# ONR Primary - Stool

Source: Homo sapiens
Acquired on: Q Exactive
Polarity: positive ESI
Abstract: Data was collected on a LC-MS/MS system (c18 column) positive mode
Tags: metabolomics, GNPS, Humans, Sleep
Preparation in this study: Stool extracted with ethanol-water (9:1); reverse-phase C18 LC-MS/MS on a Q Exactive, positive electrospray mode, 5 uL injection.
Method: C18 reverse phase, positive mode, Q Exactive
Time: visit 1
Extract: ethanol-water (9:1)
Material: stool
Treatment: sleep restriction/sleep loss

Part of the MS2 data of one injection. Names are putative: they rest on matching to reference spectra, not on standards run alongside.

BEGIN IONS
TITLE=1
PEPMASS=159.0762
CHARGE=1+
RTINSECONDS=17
159.0764 24 C6H11N2O3+ precursor
134.9965 3
116.9858 5
116.0706 4
115.0865 10 C5H11N2O+ (loss of CO2)
114.0549 19 C5H8NO2+ (loss of CH3NO)
113.0708 69 C5H9N2O+ (loss of CH2O2)
101.0597 20 C5H9O2+ (loss of CH2N2O)
98.9753 4
86.0600 4
83.0492 2
71.0687 2
70.0654 100 C4H8N+ (loss of C2H3NO3)
60.0812 12 C3H10N+ (loss of C3HNO3)
55.0547 5 C4H7+
END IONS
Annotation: The ion is C6H11N2O3+. Likely class: Carboxylic acids and derivatives.

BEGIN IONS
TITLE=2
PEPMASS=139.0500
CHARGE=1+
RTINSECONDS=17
139.0500 100 C6H7N2O2+ precursor
122.0429 3
121.0395 91 C6H5N2O+ (loss of H2O)
97.0396 2 C4H5N2O+ (loss of C2H2O)
95.0603 20 C5H7N2+ (loss of CO2)
93.0447 14 C5H5N2+ (loss of CH2O2)
END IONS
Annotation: Urocanic acid, C6H6N2O2, [M+H]+, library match (level 2). SMILES O=C(O)C=Cc1c[nH]cn1 No standard was run, so an isomer is possible. Class: Organoheterocyclic compounds > Azoles.

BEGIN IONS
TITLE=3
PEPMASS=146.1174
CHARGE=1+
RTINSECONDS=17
146.1175 39 C7H16NO2+ precursor
128.1069 5 C7H14NO+ (loss of H2O)
119.0491 9
104.0706 3
101.0597 3
100.1120 2
100.0757 6 C5H10NO+ (loss of C2H6O)
100.0214 3
91.0541 2
88.0474 2
87.0441 100 C4H7O2+ (loss of C3H9N)
86.0965 7 C5H12N+ (loss of C2H4O2)
86.0601 5 C4H8NO+ (loss of C3H8O)
85.0286 2
84.0808 6 C5H10N+ (loss of C2H6O2)
84.0445 3
60.0812 18 C3H10N+ (loss of C4H6O2)
END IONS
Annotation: The ion is C7H16NO2+.

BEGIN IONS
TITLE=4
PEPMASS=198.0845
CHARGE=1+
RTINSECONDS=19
198.0868 100 C6H13N3NaO3+ precursor
181.0583 44 C6H10N2NaO3+ (loss of NH3)
174.9848 2
170.0295 10
155.0791 28 C5H12N2NaO2+ (loss of HNCO)
154.0665 3
154.0499 7
153.0635 90 C5H10N2NaO2+ (loss of CH3NO)
152.0818 24
152.0691 4
138.0526 73 C5H9NNaO2+ (loss of CH4N2O)
137.0685 2 C5H10N2NaO+ (loss of CH3NO2)
132.9583 5
126.0549 3
110.0711 5
95.0603 2
87.0440 3
85.0284 2
74.0967 2
END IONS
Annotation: [M+Na]+ of C6H13N3O3. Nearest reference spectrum Citrulline, NC(=O)NCCCC(N)C(=O)O; the fit is partial, so an isomer is as likely. Belongs to Organic acids and derivatives > Carboxylic acids and derivatives.

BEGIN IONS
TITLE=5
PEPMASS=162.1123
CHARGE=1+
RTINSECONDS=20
162.1124 100 C7H16NO3+ precursor
158.0124 2
156.9746 3
144.1013 2 C7H14NO2+ (loss of H2O)
144.0656 4
127.0391 5
126.0913 10 C7H12NO+ (loss of 2 H2O)
116.1071 1
116.0705 6 C5H10NO2+ (loss of C2H6O)
109.0283 2
103.0389 27 C4H7O3+ (loss of C3H9N)
102.0912 8 C5H12NO+ (loss of C2H4O2)
102.0631 6
102.0565 1
101.0596 14 C5H9O2+ (loss of C2H7NO)
98.0964 1
98.0600 9 C5H8NO+ (loss of C2H8O2)
97.0285 5
85.0285 33 C4H5O2+ (loss of C3H11NO)
84.9597 1
84.0445 2 C4H6NO+ (loss of C3H10O2)
83.0492 3 C5H7O+ (loss of C2H9NO2)
81.0334 2 C5H5O+ (loss of C2H11NO2)
73.0286 3 C3H5O2+ (loss of C4H11NO)
71.0494 1
70.0654 2 C4H8N+ (loss of C3H8O3)
69.0337 8 C4H5O+ (loss of C3H11NO2)
62.0605 4 C2H8NO+
61.0845 3
61.0288 4 C2H5O2+
60.0812 20 C3H10N+
58.0657 1
57.0339 3 C3H5O+
56.0581 1
55.0548 5 C4H7+
53.0390 1
END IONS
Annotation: The ion is C7H16NO3+.

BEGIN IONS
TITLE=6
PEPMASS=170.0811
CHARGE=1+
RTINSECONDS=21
170.0810 100 C8H12NO3+ precursor
160.0457 2
152.0818 6
152.0705 8 C8H10NO2+ (loss of H2O)
146.9965 8
146.9618 2
145.0173 1
142.0498 5 C6H8NO3+ (loss of C2H4)
142.0344 1
141.0552 1
134.0606 1
130.0497 1
128.9857 4
128.9506 6
128.0716 1
126.1027 1
126.0549 38 C6H8NO2+ (loss of C2H4O)
125.0709 5
124.0868 4
124.0765 1
114.0549 2 C5H8NO2+ (loss of C3H4O)
110.9752 2
109.0759 6
100.0753 2 C5H10NO+ (loss of C3H2O2)
97.0758 1
96.0681 6
96.0444 1
89.0709 5
84.0445 10 C4H6NO+ (loss of C4H6O2)
83.0604 1
81.0697 1
72.9372 1
72.0448 3 C3H6NO+ (loss of C5H6O2)
68.0498 1
56.9652 4
55.0546 1
END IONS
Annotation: The ion is C8H12NO3+.

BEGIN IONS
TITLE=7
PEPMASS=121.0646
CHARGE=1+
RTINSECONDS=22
121.0647 100 C8H9O+ precursor
104.0575 2
103.0542 39 C8H7+ (loss of H2O)
97.0076 2
95.0491 7 C6H7O+ (loss of C2H2)
94.0731 2
94.0479 1
93.0699 44 C7H9+ (loss of CO)
93.0447 37
92.0576 2
91.0542 29 C7H7+ (loss of CH2O)
81.0337 1
66.0341 2
55.0183 1
53.0391 3 C4H5+ (loss of C4H4O)
END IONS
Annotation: The ion is C8H9O+.

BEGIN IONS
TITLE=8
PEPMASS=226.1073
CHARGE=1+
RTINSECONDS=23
226.1070 88 C11H16NO4+ precursor
209.0921 2
208.0961 19 C11H14NO3+ (loss of H2O)
195.0762 16
180.1131 3
177.0540 7 C10H9O3+ (loss of CH7NO)
167.0701 17 C9H11O3+ (loss of C2H5NO)
149.0599 2
140.0334 5 C6H6NO3+ (loss of C5H10O)
126.0549 100 C6H8NO2+
108.0443 38 C6H6NO+
101.0597 57 C5H9O2+
96.0440 2
87.0441 10 C4H7O2+
83.0492 10 C5H7O+
59.0495 3
55.0547 24 C4H7+
END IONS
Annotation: Likely formula C11H15NO4 ([M+H]+, ion C11H16NO4+).
